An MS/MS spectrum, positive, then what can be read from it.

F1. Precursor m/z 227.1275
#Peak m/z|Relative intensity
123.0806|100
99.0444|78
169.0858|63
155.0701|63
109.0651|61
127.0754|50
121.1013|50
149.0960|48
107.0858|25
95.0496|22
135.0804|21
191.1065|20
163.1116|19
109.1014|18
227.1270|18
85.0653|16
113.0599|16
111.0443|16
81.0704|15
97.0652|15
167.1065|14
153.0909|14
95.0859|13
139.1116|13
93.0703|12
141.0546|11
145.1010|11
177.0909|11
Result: Composition C12H19O4+; not identified further. (p = 0.99). tR 6.7 min.
Peaks: 81.0704 = C6H9+ loss of C6H10O4; 85.0653 = C5H9O+ loss of C7H10O3; 93.0703 = C7H9+ loss of C5H10O4; 95.0496 = C6H7O+ loss of C6H12O3; 95.0859 = C7H11+ loss of C5H8O4; 97.0652 = C6H9O+ loss of C6H10O3; 99.0444 = C5H7O2+ loss of C7H12O2; 107.0858 = C8H11+ loss of C4H8O4; 109.0651 = C7H9O+ loss of C5H10O3; 109.1014 = C8H13+ loss of C4H6O4; 111.0443 = C6H7O2+ loss of C6H12O2; 113.0599 = C6H9O2+ loss of C6H10O2; 127.0754 = C7H11O2+ loss of C5H8O2; 139.1116 = C9H15O+ loss of C3H4O3; 141.0546 = C7H9O3+ loss of C5H10O; 149.0960 = C10H13O+ loss of C2H6O3; 153.0909 = C9H13O2+ loss of C3H6O2; 155.0701 = C8H11O3+ loss of C4H8O; 163.1116 = C11H15O+ loss of CH2O2 + H2O; 167.1065 = C10H15O2+ loss of C2H4O2; 169.0858 = C9H13O3+ loss of C3H6O; 177.0909 = C11H13O2+ loss of CH6O2; 191.1065 = C12H15O2+ loss of 2 H2O; 227.1270 = C12H19O4+ (precursor)

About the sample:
Source given for the study: environmental samples
Instrument: Q Exactive
This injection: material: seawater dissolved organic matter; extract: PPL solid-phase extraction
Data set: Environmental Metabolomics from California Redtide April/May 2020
